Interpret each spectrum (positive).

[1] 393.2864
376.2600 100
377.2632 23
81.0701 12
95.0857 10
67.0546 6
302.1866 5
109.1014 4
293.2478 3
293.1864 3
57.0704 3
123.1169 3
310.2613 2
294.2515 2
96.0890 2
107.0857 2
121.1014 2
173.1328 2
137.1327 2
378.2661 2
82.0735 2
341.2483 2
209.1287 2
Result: Tentative composition C21H37N4O3+. Retention 4.5 min.
Peak assignments: 376.2600: C21H34N3O3+ (loss of NH3); 109.1014: C8H13+; 95.0857: C7H11+; 81.0701: C6H9+; 67.0546: C5H7+
Ranked candidates for C21H33N3O3 [M+NH4]+: 0.16 CC(C)(C)C(=O)Nc1cc(NC(=O)C(C)(C)C)cc(NC(=O)C(C)(C)C)c1; 0.84 other

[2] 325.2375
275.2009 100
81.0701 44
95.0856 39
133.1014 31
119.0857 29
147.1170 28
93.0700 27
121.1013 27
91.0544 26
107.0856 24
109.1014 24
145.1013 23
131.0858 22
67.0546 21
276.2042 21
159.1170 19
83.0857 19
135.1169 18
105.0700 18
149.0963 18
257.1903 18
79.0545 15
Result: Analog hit: FA 18:2;O3 | [M+H-H2O]+ | delta +14.0157 | +CH2. That gives C19H33O4+. Probably one more CH2 (methylated form or homolog); the site is not known. The formula is firmer than the structure. Retention 4.6 min.
Peak assignments: 275.2009: C18H27O2+ (loss of CH6O2); 257.1903: C18H25O+ (loss of CH8O3); 159.1170: C12H15+; 149.0963: C10H13O+; 147.1170: C11H15+; 145.1013: C11H13+; 131.0858: C10H11+; 119.0857: C9H11+; 109.1014: C8H13+; 107.0856: C8H11+; 105.0700: C8H9+; 95.0856: C7H11+; 93.0700: C7H9+; 91.0544: C7H7+; 83.0857: C6H11+; 81.0701: C6H9+; 79.0545: C6H7+; 67.0546: C5H7+

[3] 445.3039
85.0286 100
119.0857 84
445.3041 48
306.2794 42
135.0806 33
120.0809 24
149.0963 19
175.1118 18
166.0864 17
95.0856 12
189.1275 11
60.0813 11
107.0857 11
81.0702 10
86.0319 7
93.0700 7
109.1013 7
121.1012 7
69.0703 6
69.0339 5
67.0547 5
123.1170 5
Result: Ion formula C24H42N2NaO4+; adduct and structure open. Another ion of the same compound would help confirm this. Retention 4.6 min.
Peak assignments: 445.3041: C24H42N2NaO4+ (precursor); 306.2794: C20H36NO+; 189.1275: C13H17O+; 175.1118: C12H15O+; 166.0864: C9H12NO2+; 149.0963: C10H13O+; 135.0806: C9H11O+; 123.1170: C9H15+; 120.0809: C8H10N+; 119.0857: C9H11+; 109.1013: C8H13+; 107.0857: C8H11+; 95.0856: C7H11+; 93.0700: C7H9+; 85.0286: C4H5O2+; 81.0702: C6H9+; 69.0703: C5H9+; 69.0339: C4H5O+; 67.0547: C5H7+; 60.0813: C3H10N+

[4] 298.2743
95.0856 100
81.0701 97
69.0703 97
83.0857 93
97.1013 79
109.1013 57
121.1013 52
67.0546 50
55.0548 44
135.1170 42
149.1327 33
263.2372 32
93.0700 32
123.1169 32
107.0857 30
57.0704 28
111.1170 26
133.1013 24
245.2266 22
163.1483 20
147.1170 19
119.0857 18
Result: Ion formula C18H36NO2+; adduct and structure open. Retention 4.8 min.
Peak assignments: 263.2372: C18H31O+ (loss of H2O + NH3); 245.2266: C18H29+ (loss of 2 H2O + NH3); 163.1483: C12H19+; 149.1327: C11H17+; 147.1170: C11H15+; 123.1169: C9H15+; 119.0857: C9H11+; 111.1170: C8H15+; 109.1013: C8H13+; 107.0857: C8H11+; 97.1013: C7H13+; 95.0856: C7H11+; 93.0700: C7H9+; 83.0857: C6H11+; 81.0701: C6H9+; 69.0703: C5H9+; 67.0546: C5H7+; 57.0704: C4H9+; 55.0548: C4H7+

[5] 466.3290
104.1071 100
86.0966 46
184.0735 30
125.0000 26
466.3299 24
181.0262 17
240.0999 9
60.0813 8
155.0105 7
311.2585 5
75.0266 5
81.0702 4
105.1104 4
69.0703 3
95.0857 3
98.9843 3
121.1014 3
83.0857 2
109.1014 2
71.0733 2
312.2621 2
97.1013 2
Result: [M+H]+ of LPC O-15:1, C23H48NO6P. Retention 5.0 min.
Peak assignments: 466.3299: C23H49NO6P+ (precursor); 311.2585: C19H35O3+; 240.0999: C8H19NO5P+; 184.0735: C5H15NO4P+; 181.0262: C5H10O5P+; 155.0105: C3H8O5P+; 125.0000: C2H6O4P+; 104.1071: C5H14NO+; 86.0966: C5H12N+; 81.0702: C6H9+; 60.0813: C3H10N+

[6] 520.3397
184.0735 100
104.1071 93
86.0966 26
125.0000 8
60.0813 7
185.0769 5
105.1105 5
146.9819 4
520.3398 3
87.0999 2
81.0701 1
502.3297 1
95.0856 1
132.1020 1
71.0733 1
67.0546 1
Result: Ion formula C26H51NO7P+; adduct and structure open. Retention 5.0 min.
Peak assignments: 520.3398: C26H51NO7P+ (precursor); 184.0735: C5H15NO4P+; 125.0000: C2H6O4P+; 104.1071: C5H14NO+; 86.0966: C5H12N+; 60.0813: C3H10N+

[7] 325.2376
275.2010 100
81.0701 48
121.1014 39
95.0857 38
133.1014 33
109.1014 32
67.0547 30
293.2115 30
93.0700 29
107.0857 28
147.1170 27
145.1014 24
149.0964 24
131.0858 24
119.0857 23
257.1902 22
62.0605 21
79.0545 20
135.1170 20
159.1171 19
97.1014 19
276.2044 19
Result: Ion formula C19H33O4+; adduct and structure open. Retention 5.0 min.
Peak assignments: 293.2115: C18H29O3+ (loss of CH4O); 275.2010: C18H27O2+ (loss of CH6O2); 257.1902: C18H25O+ (loss of CH8O3); 159.1171: C12H15+; 149.0964: C10H13O+; 147.1170: C11H15+; 145.1014: C11H13+; 131.0858: C10H11+; 119.0857: C9H11+; 109.1014: C8H13+; 107.0857: C8H11+; 97.1014: C7H13+; 95.0857: C7H11+; 93.0700: C7H9+; 81.0701: C6H9+; 79.0545: C6H7+; 67.0547: C5H7+

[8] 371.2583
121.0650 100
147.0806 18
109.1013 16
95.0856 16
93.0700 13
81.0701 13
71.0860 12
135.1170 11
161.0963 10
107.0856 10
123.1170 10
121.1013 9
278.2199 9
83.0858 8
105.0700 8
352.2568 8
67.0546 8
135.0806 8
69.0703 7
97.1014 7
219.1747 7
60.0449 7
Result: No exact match. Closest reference: Methandrostenolone, CC12C=CC(=O)C=C1CCC1C2CCC2(C)C1CCC2(C)O ([M+H]+ 301.2162), shifted by +70.0419 (+C4H6O). That gives C24H34O3 ([M+H]+). The scaffold is a hypothesis. Retention 5.1 min.
Peak assignments: 219.1747: C15H23O+; 161.0963: C11H13O+; 147.0806: C10H11O+; 135.0806: C9H11O+; 123.1170: C9H15+; 121.0650: C8H9O+; 109.1013: C8H13+; 107.0856: C8H11+; 105.0700: C8H9+; 95.0856: C7H11+; 93.0700: C7H9+; 81.0701: C6H9+; 69.0703: C5H9+; 67.0546: C5H7+

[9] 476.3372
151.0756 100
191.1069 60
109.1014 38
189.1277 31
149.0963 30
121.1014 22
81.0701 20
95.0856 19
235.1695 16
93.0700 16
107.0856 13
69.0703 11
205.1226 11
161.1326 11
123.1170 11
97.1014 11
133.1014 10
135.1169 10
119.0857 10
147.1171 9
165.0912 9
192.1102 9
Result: Ion formula C28H46NO5+; adduct and structure open. Retention 5.1 min.
Peak assignments: 235.1695: C15H23O2+; 205.1226: C13H17O2+; 191.1069: C12H15O2+; 189.1277: C13H17O+; 165.0912: C10H13O2+; 161.1326: C12H17+; 151.0756: C9H11O2+; 149.0963: C10H13O+; 147.1171: C11H15+; 123.1170: C9H15+; 119.0857: C9H11+; 109.1014: C8H13+; 107.0856: C8H11+; 97.1014: C7H13+; 95.0856: C7H11+; 93.0700: C7H9+; 81.0701: C6H9+; 69.0703: C5H9+

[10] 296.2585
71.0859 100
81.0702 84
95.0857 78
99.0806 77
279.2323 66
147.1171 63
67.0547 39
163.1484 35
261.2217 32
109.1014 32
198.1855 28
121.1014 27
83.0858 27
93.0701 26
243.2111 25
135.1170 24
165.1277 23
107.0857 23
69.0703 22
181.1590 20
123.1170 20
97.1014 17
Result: Ion formula C18H34NO2+; adduct and structure open. Retention 5.1 min.
Peak assignments: 279.2323: C18H31O2+ (loss of NH3); 261.2217: C18H29O+ (loss of H2O + NH3); 243.2111: C18H27+ (loss of 2 H2O + NH3); 198.1855: C12H24NO+ (loss of C6H10O); 181.1590: C12H21O+; 165.1277: C11H17O+; 163.1484: C12H19+; 147.1171: C11H15+; 123.1170: C9H15+; 109.1014: C8H13+; 107.0857: C8H11+; 99.0806: C6H11O+; 97.1014: C7H13+; 95.0857: C7H11+; 93.0701: C7H9+; 83.0858: C6H11+; 81.0702: C6H9+; 71.0859: C5H11+; 69.0703: C5H9+; 67.0547: C5H7+

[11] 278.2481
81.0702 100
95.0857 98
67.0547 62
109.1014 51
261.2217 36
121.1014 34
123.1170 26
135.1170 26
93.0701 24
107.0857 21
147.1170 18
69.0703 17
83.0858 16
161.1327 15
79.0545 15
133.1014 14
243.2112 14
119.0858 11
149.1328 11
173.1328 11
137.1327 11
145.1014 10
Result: Ion formula C18H32NO+; adduct and structure open. Retention 5.2 min.
Peak assignments: 261.2217: C18H29O+ (loss of NH3); 243.2112: C18H27+ (loss of H2O + NH3); 161.1327: C12H17+; 149.1328: C11H17+; 147.1170: C11H15+; 145.1014: C11H13+; 137.1327: C10H17+; 123.1170: C9H15+; 119.0858: C9H11+; 109.1014: C8H13+; 107.0857: C8H11+; 95.0857: C7H11+; 93.0701: C7H9+; 83.0858: C6H11+; 81.0702: C6H9+; 79.0545: C6H7+; 69.0703: C5H9+; 67.0547: C5H7+

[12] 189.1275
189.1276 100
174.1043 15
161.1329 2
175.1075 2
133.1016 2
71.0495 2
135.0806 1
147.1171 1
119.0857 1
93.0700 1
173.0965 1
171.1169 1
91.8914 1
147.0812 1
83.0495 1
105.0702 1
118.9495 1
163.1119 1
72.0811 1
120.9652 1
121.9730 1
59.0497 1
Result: Ion formula C13H17O+; adduct and structure open. Retention 5.3 min.
Peak assignments: 189.1276: C13H17O+ (precursor); 174.1043: C12H14O+•; 173.0965: C12H13O+ (loss of CH4); 171.1169: C13H15+ (loss of H2O); 163.1119: C11H15O+ (loss of C2H2); 161.1329: C12H17+ (loss of CO); 147.1171: C11H15+ (loss of C2H2O); 147.0812: C10H11O+ (loss of C3H6); 135.0806: C9H11O+ (loss of C4H6); 119.0857: C9H11+ (loss of C4H6O); 105.0702: C8H9+ (loss of C5H8O); 93.0700: C7H9+ (loss of C6H8O); 83.0495: C5H7O+; 71.0495: C4H7O+; 59.0497: C3H7O+

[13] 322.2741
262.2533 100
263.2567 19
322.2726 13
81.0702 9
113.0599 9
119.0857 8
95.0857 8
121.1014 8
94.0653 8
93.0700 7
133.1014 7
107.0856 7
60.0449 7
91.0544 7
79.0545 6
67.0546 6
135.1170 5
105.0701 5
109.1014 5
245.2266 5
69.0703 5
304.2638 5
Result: Ion formula C20H36NO2+; adduct and structure open. Retention 5.3 min.
Peak assignments: 322.2726: C20H36NO2+ (precursor); 304.2638: C20H34NO+ (loss of H2O); 262.2533: C18H32N+ (loss of C2H4O2); 245.2266: C18H29+ (loss of C2H7NO2); 119.0857: C9H11+; 113.0599: C6H9O2+; 109.1014: C8H13+; 107.0856: C8H11+; 105.0701: C8H9+; 95.0857: C7H11+; 94.0653: C6H8N+; 93.0700: C7H9+; 91.0544: C7H7+; 81.0702: C6H9+; 79.0545: C6H7+; 69.0703: C5H9+; 67.0546: C5H7+; 60.0449: C2H6NO+

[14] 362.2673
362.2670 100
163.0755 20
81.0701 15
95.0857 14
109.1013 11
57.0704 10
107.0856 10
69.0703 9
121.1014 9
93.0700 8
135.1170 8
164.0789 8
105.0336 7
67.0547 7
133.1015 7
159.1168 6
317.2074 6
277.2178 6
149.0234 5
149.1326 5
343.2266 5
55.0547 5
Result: Ion formula C20H37NNaO3+; adduct and structure open. Another ion of the same compound would help confirm this. Retention 5.3 min.
Peak assignments: 362.2670: C20H37NNaO3+ (precursor); 163.0755: C10H11O2+; 159.1168: C12H15+; 149.1326: C11H17+; 109.1013: C8H13+; 107.0856: C8H11+; 105.0336: C7H5O+; 95.0857: C7H11+; 93.0700: C7H9+; 81.0701: C6H9+; 69.0703: C5H9+; 67.0547: C5H7+; 57.0704: C4H9+; 55.0547: C4H7+

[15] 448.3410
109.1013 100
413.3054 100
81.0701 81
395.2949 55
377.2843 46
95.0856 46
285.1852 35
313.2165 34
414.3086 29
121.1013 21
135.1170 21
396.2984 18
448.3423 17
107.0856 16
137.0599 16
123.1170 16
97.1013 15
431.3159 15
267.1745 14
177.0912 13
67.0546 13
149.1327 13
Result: Ion formula C25H47NNaO4+; adduct and structure open. Another ion of the same compound would help confirm this. Retention 5.4 min.
Peak assignments: 448.3423: C25H47NNaO4+ (precursor); 177.0912: C11H13O2+; 149.1327: C11H17+; 137.0599: C8H9O2+; 123.1170: C9H15+; 109.1013: C8H13+; 107.0856: C8H11+; 97.1013: C7H13+; 95.0856: C7H11+; 81.0701: C6H9+; 67.0546: C5H7+

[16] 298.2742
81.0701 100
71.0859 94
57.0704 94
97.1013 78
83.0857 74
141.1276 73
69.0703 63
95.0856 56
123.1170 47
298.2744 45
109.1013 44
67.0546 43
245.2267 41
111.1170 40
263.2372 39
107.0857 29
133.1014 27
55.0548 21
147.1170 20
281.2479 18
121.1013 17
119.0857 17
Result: Ion formula C18H36NO2+; adduct and structure open. Retention 5.5 min.
Peak assignments: 298.2744: C18H36NO2+ (precursor); 281.2479: C18H33O2+ (loss of NH3); 263.2372: C18H31O+ (loss of H2O + NH3); 245.2267: C18H29+ (loss of 2 H2O + NH3); 147.1170: C11H15+; 141.1276: C9H17O+; 123.1170: C9H15+; 119.0857: C9H11+; 111.1170: C8H15+; 109.1013: C8H13+; 107.0857: C8H11+; 97.1013: C7H13+; 95.0856: C7H11+; 83.0857: C6H11+; 81.0701: C6H9+; 71.0859: C5H11+; 69.0703: C5H9+; 67.0546: C5H7+; 57.0704: C4H9+; 55.0548: C4H7+

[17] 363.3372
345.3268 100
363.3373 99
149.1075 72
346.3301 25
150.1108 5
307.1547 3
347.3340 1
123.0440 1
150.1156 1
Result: C23H43N2O+; most likely C23H42N2O as [M+H]+. No structure assigned. Retention 5.5 min.
Peak assignments: 363.3373: C23H43N2O+ (precursor); 345.3268: C23H41N2+ (loss of H2O); 149.1075: C9H13N2+

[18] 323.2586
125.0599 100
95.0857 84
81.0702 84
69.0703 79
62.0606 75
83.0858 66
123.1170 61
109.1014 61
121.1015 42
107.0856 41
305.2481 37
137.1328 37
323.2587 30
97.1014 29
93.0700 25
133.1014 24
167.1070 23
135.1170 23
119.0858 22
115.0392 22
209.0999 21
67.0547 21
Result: Ion formula C20H35O3+; adduct and structure open. Retention 5.5 min.
Peak assignments: 323.2587: C20H35O3+ (precursor); 305.2481: C20H33O2+ (loss of H2O); 167.1070: C10H15O2+; 137.1328: C10H17+; 125.0599: C7H9O2+; 123.1170: C9H15+; 119.0858: C9H11+; 115.0392: C5H7O3+; 109.1014: C8H13+; 107.0856: C8H11+; 97.1014: C7H13+; 95.0857: C7H11+; 93.0700: C7H9+; 83.0858: C6H11+; 81.0702: C6H9+; 69.0703: C5H9+; 67.0547: C5H7+

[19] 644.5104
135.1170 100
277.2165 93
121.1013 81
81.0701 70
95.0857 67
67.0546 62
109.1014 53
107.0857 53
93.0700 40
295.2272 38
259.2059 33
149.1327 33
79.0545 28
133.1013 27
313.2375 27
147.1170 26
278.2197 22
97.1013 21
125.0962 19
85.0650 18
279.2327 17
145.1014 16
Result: C36H70NO8+; most likely C36H66O8 as [M+NH4]+. No structure assigned. Retention 5.5 min.
Peak assignments: 313.2375: C18H33O4+; 295.2272: C18H31O3+; 279.2327: C18H31O2+; 277.2165: C18H29O2+; 259.2059: C18H27O+; 149.1327: C11H17+; 147.1170: C11H15+; 145.1014: C11H13+; 125.0962: C8H13O+; 109.1014: C8H13+; 107.0857: C8H11+; 97.1013: C7H13+; 95.0857: C7H11+; 93.0700: C7H9+; 85.0650: C5H9O+; 81.0701: C6H9+; 79.0545: C6H7+; 67.0546: C5H7+

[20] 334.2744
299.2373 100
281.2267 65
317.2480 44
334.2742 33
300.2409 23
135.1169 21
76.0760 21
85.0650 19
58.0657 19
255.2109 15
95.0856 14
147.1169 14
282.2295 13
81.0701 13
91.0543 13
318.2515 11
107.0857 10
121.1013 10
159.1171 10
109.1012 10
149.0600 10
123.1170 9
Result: Ion formula C21H36NO2+; adduct and structure open. Retention 5.6 min.
Peak assignments: 334.2742: C21H36NO2+ (precursor); 317.2480: C21H33O2+ (loss of NH3); 299.2373: C21H31O+ (loss of H2O + NH3); 281.2267: C21H29+ (loss of 2 H2O + NH3); 255.2109: C19H27+ (loss of C2H9NO2); 159.1171: C12H15+; 149.0600: C9H9O2+; 147.1169: C11H15+; 123.1170: C9H15+; 109.1012: C8H13+; 107.0857: C8H11+; 95.0856: C7H11+; 91.0543: C7H7+; 85.0650: C5H9O+; 81.0701: C6H9+; 76.0760: C3H10NO+; 58.0657: C3H8N+

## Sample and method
Source: Mus musculus
Mass spectrometer: Q Exactive
Preparation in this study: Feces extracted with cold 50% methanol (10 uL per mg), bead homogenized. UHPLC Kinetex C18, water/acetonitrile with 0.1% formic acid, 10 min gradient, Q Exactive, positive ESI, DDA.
Method: C18 positive mode DDA Q Exactive
Material: feces
Study: Maternal Infant Mouse Antibiotics
MassIVE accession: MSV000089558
